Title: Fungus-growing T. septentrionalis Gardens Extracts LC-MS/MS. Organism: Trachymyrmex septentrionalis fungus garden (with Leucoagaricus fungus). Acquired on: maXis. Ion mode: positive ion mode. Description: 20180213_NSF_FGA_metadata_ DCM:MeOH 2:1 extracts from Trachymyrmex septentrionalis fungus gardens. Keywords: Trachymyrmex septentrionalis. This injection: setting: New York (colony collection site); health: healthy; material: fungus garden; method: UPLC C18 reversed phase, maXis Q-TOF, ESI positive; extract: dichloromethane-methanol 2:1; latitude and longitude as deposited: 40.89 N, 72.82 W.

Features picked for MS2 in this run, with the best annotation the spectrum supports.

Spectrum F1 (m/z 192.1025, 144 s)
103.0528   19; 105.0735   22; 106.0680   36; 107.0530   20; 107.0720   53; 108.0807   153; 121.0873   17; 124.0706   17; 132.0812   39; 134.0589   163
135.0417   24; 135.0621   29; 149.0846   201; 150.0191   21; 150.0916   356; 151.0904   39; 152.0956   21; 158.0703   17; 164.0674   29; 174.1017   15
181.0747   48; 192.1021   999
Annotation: Ion formula C11H14NO2+; adduct and structure open. (p = 1.00).
Peaks: 107.0720 C7H9N+•; 108.0807 C7H10N+ loss of C4H4O2; 132.0812 C9H10N+ loss of C2H4O2; 134.0589 C8H8NO+ loss of C3H6O; 149.0846 C9H11NO+•; 150.0916 C9H12NO+ loss of C2H2O; 192.1021 precursor

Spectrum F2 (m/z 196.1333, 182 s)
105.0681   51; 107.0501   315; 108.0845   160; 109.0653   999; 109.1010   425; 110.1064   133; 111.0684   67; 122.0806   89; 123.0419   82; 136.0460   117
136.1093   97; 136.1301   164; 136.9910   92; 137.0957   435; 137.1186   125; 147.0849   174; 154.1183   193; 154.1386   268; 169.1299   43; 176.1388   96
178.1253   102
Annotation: Ion formula C11H18NO2+; adduct and structure open. (p = 1.00).
Peaks: 107.0501 C7H7O+ loss of C4H11NO; 109.0653 C7H9O+ loss of C4H9NO; 109.1010 C8H13+ loss of C3H5NO2; 137.0957 C9H13O+ loss of C2H5NO

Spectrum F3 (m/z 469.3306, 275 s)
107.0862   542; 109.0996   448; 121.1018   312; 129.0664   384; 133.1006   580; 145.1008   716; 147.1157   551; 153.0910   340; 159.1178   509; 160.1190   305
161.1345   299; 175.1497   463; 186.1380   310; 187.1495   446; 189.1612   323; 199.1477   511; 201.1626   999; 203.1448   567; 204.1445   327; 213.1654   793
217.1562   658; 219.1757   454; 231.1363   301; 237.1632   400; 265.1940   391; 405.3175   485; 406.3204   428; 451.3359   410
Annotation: Ion formula C30H45O4+; adduct and structure open. (p = 1.00).
Peaks: 107.0862 C8H11+; 121.1018 C9H13+; 133.1006 C10H13+; 145.1008 C11H13+; 147.1157 C11H15+; 153.0910 C9H13O2+; 159.1178 C12H15+; 175.1497 C13H19+; 187.1495 C14H19+; 199.1477 C15H19+; 201.1626 C15H21+; 203.1448 C14H19O+; 213.1654 C16H21+; 219.1757 C15H23O+; 231.1363 C15H19O2+; 237.1632 C18H21+; 265.1940 C20H25+; 405.3175 C29H41O+ loss of CH2O2 + H2O; 406.3204 C29H42O+•

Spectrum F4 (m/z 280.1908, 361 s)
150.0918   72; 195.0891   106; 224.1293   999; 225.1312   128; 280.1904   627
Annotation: Likely formula C16H25NO3 ([M+H]+, ion C16H26NO3+). (p = 0.93).
Peaks: 150.0918 C9H12NO+ loss of C7H14O2; 195.0891 C10H13NO3+•; 224.1293 C12H18NO3+ loss of C4H8; 280.1904 precursor

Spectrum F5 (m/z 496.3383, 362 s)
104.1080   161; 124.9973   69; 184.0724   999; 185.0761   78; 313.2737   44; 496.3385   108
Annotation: [M+H]+ of LPC 16:0, C24H50NO7P (rule-based lipid annotation).
Peaks: 104.1080 C5H14NO+; 184.0724 C5H15NO4P+; 313.2737 C19H37O3+ loss of C5H14NO4P; 496.3385 precursor

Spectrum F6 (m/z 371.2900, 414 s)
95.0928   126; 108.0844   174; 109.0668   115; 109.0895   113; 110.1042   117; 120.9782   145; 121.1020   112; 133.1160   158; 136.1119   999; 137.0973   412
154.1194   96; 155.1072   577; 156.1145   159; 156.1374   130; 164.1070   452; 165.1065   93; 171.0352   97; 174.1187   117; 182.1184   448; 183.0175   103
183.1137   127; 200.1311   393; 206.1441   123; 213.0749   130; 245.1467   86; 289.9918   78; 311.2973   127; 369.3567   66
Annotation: Ion formula C20H39N2O4+; adduct and structure open. (p = 0.95).
Peaks: 121.1020 C9H13+; 136.1119 C9H14N+; 137.0973 C9H13O+; 155.1072 C9H15O2+; 156.1374 C9H18NO+; 164.1070 C10H14NO+; 182.1184 C10H16NO2+ loss of C10H23NO2; 183.1137 C9H15N2O2+ loss of C11H24O2; 200.1311 C13H16N2+•

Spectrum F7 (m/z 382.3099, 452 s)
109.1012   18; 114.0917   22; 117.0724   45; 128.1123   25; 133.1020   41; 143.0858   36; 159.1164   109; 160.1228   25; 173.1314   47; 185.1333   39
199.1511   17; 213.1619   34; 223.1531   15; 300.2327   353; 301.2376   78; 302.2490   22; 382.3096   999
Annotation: Likely formula C26H39NO ([M+H]+, ion C26H40NO+). Class: Prenol lipids. (p = 0.95).
Peaks: 109.1012 C8H13+; 114.0917 C6H12NO+; 133.1020 C10H13+; 143.0858 C11H11+; 159.1164 C12H15+; 173.1314 C13H17+; 185.1333 C14H17+ loss of C12H23NO; 300.2327 C20H30NO+ loss of C6H10; 302.2490 C20H32NO+ loss of C6H8; 382.3096 precursor
Structure candidates for C26H39NO [M+H]+, most likely first: 48% CC(C)c1ccc2c(c1)CCC1C(C)(C(=O)NC3CCCCC3)CCCC21C; 12% C=C1CC23CCC4C(C)(C(=O)NC5CCCCC5)CCCC4(C)C2=CCC1C3; 40% none of these

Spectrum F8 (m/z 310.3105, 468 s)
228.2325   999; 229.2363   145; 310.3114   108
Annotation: Likely formula C20H39NO ([M+H]+, ion C20H40NO+). (p = 0.92).
Peaks: 228.2325 C14H30NO+ loss of C6H10; 310.3114 precursor
Structure candidates for C20H39NO [M+H]+, most likely first: 46% N-cyclohexyltetradecanamide, CCCCCCCCCCCCCC(=O)NC1CCCCC1; 54% none of these

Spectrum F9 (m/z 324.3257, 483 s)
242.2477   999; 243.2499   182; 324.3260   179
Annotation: Likely formula C21H41NO ([M+H]+, ion C21H42NO+). (p = 0.99).
Peaks: 242.2477 C15H32NO+ loss of C6H10; 324.3260 precursor
Structure candidates for C21H41NO [M+H]+, most likely first: 23% CCCCCCCCCCCCCCC(=O)NC1CCCCC1 (in silico); 77% none of these

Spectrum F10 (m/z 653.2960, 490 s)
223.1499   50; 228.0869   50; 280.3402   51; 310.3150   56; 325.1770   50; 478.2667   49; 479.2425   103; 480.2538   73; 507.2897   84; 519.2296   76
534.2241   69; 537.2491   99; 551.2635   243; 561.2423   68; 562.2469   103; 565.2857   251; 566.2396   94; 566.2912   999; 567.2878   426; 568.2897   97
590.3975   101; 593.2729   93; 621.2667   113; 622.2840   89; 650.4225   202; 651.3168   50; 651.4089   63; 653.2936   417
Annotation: Likely formula C37H40N4O7 ([M+H]+, ion C37H41N4O7+). Class: Tetrapyrroles and derivatives. (p = 0.90).
Peaks: 223.1499 C17H19+; 228.0869 C10H14NO5+; 325.1770 C16H25N2O5+; 480.2538 C32H34NO3+ loss of C5H7N3O4; 519.2296 C33H31N2O4+ loss of C4H10N2O3; 537.2491 C32H33N4O4+ loss of C5H8O3; 551.2635 C33H35N4O4+ loss of C4H6O3; 561.2423 C35H33N2O5+ loss of C2H8N2O2; 565.2857 C34H37N4O4+ loss of C3H4O3; 566.2912 C36H40NO5+ loss of CHN3O2; 567.2878 C35H39N2O5+ loss of C2H2N2O2; 593.2729 C35H37N4O5+ loss of C2H4O2; 621.2667 C36H37N4O6+ loss of CH4O; 653.2936 precursor
Structure candidates for C37H40N4O7 [M+H]+, most likely first: 15% C=Cc1c(C)c2cc3nc(c4c5nc(cc6[nH]c(cc1[nH]2)c(C)c6CC)C(C)=C5C(=O)OC4(OC)C(=O)OC)C(CCC(=O)OC)C3C; 5% C=Cc1c(C)c2cc3nc(c(C(=O)C(=O)OC)c4nc(cc5[nH]c(cc1[nH]2)c(C)c5CC)C(C)=C4C(=O)OC)C(CCC(=O)OC)C3C (in silico); 80% none of these

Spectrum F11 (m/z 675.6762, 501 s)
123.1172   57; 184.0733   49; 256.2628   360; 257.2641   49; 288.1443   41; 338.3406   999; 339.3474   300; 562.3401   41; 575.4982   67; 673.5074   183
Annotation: Ion formula C44H87N2O2+; adduct and structure open. (p = 0.96).
Peaks: 123.1172 C9H15+; 256.2628 C16H34NO+; 338.3406 C22H44NO+

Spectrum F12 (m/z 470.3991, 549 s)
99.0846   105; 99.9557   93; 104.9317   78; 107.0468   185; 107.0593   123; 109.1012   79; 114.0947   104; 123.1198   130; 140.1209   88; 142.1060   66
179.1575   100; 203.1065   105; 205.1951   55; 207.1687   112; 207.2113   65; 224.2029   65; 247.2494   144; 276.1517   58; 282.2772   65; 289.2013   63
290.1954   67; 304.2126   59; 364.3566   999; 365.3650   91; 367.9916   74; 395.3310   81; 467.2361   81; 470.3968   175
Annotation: Ion formula C31H52NO2+; adduct and structure open. Another ion of the same compound would help confirm this. (p = 0.91).
Peaks: 109.1012 C8H13+; 203.1065 C13H15O2+; 205.1951 C15H25+; 207.2113 C15H27+; 282.2772 C18H36NO+ loss of C13H16O; 364.3566 C24H46NO+ loss of C7H6O; 395.3310 C28H43O+ loss of C3H9NO; 470.3968 precursor

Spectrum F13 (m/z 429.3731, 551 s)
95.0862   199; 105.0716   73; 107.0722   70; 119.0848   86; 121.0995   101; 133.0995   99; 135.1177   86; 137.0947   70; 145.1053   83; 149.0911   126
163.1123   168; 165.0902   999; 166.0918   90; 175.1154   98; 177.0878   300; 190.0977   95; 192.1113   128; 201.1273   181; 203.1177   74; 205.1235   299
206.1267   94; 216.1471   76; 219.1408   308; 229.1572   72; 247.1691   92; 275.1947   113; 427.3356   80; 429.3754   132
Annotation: Ion formula C29H49O2+; adduct and structure open. (p = 0.97).
Peaks: 95.0862 C7H11+; 119.0848 C9H11+; 135.1177 C10H15+; 163.1123 C11H15O+; 165.0902 C10H13O2+; 201.1273 C14H17O+; 205.1235 C13H17O2+; 229.1572 C16H21O+; 247.1691 C16H23O2+ loss of C13H26; 429.3754 precursor

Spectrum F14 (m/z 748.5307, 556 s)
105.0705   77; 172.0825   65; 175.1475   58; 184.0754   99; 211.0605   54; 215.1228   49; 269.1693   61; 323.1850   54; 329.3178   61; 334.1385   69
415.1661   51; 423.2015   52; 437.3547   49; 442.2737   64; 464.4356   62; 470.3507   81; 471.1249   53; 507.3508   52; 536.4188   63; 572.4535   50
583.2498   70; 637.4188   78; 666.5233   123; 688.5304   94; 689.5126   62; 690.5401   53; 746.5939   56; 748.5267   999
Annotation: Level 4: C43H75NO7P+.
Peaks: 105.0705 C8H9+; 175.1475 C13H19+; 184.0754 C12H10NO+; 442.2737 C23H41NO5P+; 507.3508 C29H50NO4P+•; 637.4188 C36H62O7P+ loss of C7H13N; 666.5233 C39H73NO5P+ loss of C4H2O2; 689.5126 C41H72NO5P+•; 748.5267 precursor

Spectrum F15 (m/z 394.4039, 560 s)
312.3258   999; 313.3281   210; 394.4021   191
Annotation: Likely formula C26H51NO ([M+H]+, ion C26H52NO+). Class: Fatty Acyls. (p = 0.94).
Peaks: 312.3258 C20H42NO+ loss of C6H10; 394.4021 precursor
Structure candidates for C26H51NO [M+H]+, most likely first: 17% CCCCCCCCCCCCCCCCCCCC(=O)NC1CCCCC1 (in silico); 83% none of these
